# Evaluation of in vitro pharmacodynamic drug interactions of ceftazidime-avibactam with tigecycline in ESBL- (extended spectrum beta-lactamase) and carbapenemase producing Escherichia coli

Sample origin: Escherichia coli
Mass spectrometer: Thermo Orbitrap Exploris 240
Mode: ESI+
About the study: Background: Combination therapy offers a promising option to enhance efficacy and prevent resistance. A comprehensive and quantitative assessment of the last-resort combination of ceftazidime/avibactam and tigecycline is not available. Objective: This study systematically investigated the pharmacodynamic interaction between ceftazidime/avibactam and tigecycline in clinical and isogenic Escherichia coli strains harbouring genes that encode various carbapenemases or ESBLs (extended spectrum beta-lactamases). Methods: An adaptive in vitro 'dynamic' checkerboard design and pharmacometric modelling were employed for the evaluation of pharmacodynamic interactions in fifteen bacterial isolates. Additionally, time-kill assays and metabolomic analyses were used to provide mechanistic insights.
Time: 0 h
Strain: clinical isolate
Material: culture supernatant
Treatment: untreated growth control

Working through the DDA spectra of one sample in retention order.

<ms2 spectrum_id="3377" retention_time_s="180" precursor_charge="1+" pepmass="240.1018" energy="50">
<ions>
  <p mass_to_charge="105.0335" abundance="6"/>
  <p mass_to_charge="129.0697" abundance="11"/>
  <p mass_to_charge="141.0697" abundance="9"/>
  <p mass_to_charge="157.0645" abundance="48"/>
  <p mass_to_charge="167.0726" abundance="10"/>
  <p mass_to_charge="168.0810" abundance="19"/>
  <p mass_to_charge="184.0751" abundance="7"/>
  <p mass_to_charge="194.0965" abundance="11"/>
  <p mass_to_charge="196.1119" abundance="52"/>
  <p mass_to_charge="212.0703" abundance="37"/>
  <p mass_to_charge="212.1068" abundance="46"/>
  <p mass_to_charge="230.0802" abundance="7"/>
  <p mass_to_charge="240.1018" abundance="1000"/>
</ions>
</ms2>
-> Ion formula C15H14NO2+; adduct and structure open.
Assigned peaks: 105.0335 C7H5O+; 129.0697 C10H9+; 141.0697 C11H9+ loss of C4H5NO2; 157.0645 C11H9O+ loss of C4H5NO; 167.0726 C12H9N+•; 168.0810 C12H10N+ loss of C3H4O2; 184.0751 C12H10NO+ loss of C3H4O; 194.0965 C14H12N+ loss of CH2O2; 196.1119 C14H14N+ loss of CO2; 212.0703 C13H10NO2+ loss of C2H4; 212.1068 C14H14NO+ loss of CO; 240.1018 C15H14NO2+ precursor

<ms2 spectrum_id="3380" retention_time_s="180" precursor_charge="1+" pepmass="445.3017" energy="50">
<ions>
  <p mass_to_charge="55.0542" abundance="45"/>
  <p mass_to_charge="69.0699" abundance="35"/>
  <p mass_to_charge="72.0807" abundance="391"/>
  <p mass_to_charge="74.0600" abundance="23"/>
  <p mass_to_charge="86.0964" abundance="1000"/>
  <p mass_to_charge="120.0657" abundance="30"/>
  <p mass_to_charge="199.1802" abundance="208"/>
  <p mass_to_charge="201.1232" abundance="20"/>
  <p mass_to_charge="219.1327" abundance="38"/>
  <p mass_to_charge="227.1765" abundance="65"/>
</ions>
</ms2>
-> Likely formula C21H40N4O6 ([M+H]+, ion C21H41N4O6+).
Assigned peaks: 55.0542 C4H7+; 72.0807 C4H10N+; 86.0964 C5H12N+; 199.1802 C11H23N2O+

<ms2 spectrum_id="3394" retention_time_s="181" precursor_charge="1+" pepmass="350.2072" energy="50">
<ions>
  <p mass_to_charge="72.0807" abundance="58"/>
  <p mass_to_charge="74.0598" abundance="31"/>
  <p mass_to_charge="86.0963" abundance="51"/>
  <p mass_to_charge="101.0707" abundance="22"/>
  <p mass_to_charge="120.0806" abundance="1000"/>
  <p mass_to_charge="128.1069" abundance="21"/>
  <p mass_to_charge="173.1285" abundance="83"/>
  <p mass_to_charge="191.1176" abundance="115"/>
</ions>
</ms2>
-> Likely formula C18H27N3O4 ([M+H]+, ion C18H28N3O4+).
Structure candidates for C18H27N3O4 [M+H]+, most likely first: Ala-Phe-Leu, CC(C)CC(NC(=O)C(Cc1ccccc1)NC(=O)C(C)N)C(=O)O: 11%; Ala-Phe-Ile, CCC(C)C(NC(=O)C(Cc1ccccc1)NC(=O)C(C)N)C(=O)O: 6%; something else: 83%
Assigned peaks: 72.0807 C4H10N+; 86.0963 C5H12N+; 120.0806 C8H10N+; 173.1285 C8H17N2O2+; 191.1176 C11H15N2O+

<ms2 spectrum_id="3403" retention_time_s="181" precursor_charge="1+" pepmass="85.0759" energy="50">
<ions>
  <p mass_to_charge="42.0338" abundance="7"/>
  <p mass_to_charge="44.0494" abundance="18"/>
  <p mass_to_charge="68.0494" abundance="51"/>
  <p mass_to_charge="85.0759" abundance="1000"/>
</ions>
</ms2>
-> Ion formula C4H9N2+; adduct and structure open.
Assigned peaks: 42.0338 C2H4N+ loss of C2H5N; 44.0494 C2H6N+ loss of C2H3N; 68.0494 C4H6N+ loss of NH3; 85.0759 C4H9N2+ precursor

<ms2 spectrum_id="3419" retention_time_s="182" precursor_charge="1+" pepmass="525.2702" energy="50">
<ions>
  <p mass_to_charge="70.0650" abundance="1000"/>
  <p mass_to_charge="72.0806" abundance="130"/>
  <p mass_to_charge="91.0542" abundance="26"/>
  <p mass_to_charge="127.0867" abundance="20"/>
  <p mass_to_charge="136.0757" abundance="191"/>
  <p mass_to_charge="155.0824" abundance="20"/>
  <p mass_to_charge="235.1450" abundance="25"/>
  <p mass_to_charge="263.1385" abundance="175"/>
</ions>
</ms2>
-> Ion formula C28H37N4O6+; adduct and structure open.
Structure candidates, most likely first: CC(C)C(NC(=O)C(N)Cc1ccc(O)cc1)C(=O)N1CCCC1C(=O)NC(Cc1ccccc1)C(=O)O as [M+H]+ (in silico): 8%; Prolylyphenylalanine, O=C(O)C(Cc1ccccc1)NC(=O)C1CCCN1 as [2M+H]+: 4%; something else: 88%
Assigned peaks: 70.0650 C4H8N+; 72.0806 C4H10N+; 136.0757 C8H10NO+; 263.1385 C14H19N2O3+

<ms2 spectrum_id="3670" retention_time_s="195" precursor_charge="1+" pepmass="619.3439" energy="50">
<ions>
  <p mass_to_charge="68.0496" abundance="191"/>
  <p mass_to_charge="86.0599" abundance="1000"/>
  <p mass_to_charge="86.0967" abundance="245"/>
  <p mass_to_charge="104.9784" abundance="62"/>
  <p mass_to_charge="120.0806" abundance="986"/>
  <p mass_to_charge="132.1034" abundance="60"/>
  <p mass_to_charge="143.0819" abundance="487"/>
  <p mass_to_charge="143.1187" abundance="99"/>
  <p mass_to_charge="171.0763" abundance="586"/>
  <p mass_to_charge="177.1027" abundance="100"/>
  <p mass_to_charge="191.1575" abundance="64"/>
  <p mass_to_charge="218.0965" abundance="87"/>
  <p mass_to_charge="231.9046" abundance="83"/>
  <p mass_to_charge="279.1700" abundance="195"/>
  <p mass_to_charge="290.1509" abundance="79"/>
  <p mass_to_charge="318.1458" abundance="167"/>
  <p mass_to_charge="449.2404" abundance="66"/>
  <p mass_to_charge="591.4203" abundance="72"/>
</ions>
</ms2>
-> Likely formula C30H46N6O8 ([M+H]+, ion C30H47N6O8+).
Structure candidates for C30H46N6O8 [M+H]+, most likely first: CC(C)CC(NC(=O)C(Cc1ccccc1)NC(=O)CNC(=O)C1CC(O)CN1C(=O)C(CC(C)C)NC(=O)CN)C(=O)O (in silico): 10%; something else: 90%
Assigned peaks: 68.0496 C4H6N+; 86.0599 C4H8NO+; 86.0967 C5H12N+; 120.0806 C8H10N+; 143.0819 C6H11N2O2+; 143.1187 C7H15N2O+; 171.0763 C7H11N2O3+; 177.1027 C10H13N2O+; 218.0965 C16H12N+; 279.1700 C15H23N2O3+; 318.1458 C18H22O5+•

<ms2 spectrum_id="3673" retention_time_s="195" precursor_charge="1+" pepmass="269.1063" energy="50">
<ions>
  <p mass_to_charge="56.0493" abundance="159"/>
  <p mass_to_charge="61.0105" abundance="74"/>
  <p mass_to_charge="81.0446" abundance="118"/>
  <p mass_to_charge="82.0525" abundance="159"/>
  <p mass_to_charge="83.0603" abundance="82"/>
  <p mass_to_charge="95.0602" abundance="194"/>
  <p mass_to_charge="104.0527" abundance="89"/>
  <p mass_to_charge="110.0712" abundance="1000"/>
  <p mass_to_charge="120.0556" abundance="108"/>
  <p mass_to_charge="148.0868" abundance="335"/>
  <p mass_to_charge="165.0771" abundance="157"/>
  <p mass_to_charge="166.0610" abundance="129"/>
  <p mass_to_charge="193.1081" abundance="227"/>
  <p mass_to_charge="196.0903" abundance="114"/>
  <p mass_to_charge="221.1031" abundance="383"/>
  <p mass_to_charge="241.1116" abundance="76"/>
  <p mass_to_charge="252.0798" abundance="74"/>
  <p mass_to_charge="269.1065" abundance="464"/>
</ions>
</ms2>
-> Likely formula C11H16N4O2S ([M+H]+, ion C11H17N4O2S+).
Structure candidates for C11H16N4O2S [M+H]+, most likely first: CSCCC1NC(=O)C(Cc2cnc[nH]2)NC1=O (in silico): 17%; something else: 83%
Assigned peaks: 56.0493 C3H6N+; 61.0105 C2H5S+; 81.0446 C4H5N2+; 83.0603 C4H7N2+; 95.0602 C5H7N2+; 104.0527 C4H10NS+; 110.0712 C5H8N3+; 120.0556 C6H6N3+; 148.0868 C8H10N3+; 165.0771 C7H9N4O+; 166.0610 C7H8N3O2+; 193.1081 C9H13N4O+ loss of C2H4OS; 196.0903 C9H14N3S+ loss of C2H3NO2; 221.1031 C10H13N4O2+ loss of CH4S; 241.1116 C10H17N4OS+ loss of CO; 252.0798 C11H14N3O2S+ loss of NH3; 269.1065 C11H17N4O2S+ precursor

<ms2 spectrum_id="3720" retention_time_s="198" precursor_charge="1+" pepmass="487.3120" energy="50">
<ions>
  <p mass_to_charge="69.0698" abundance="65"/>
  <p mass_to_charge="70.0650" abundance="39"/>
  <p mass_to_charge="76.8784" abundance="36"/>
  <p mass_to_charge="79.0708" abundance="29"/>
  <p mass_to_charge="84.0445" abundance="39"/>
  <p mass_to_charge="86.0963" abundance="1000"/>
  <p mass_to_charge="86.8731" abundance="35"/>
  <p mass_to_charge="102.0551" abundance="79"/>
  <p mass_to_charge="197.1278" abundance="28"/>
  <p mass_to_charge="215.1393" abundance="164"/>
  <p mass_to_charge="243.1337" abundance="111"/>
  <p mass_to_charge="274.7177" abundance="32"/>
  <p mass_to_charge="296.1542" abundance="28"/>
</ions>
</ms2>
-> Likely formula C23H42N4O7 ([M+H]+, ion C23H43N4O7+).
Structure candidates for C23H42N4O7 [M+H]+, most likely first: CCC(C)C(N)C(=O)NC(CCC(=O)O)C(=O)NC(C(=O)NC(CC(C)C)C(=O)O)C(C)CC (in silico): 6%; CCC(C)C(N)C(=O)NC(CCC(=O)O)C(=O)NC(C(=O)NC(C(=O)O)C(C)CC)C(C)CC (in silico): 5%; something else: 89%
Assigned peaks: 69.0698 C5H9+; 86.0963 C5H12N+; 102.0551 C4H8NO2+; 215.1393 C10H19N2O3+; 243.1337 C11H19N2O4+
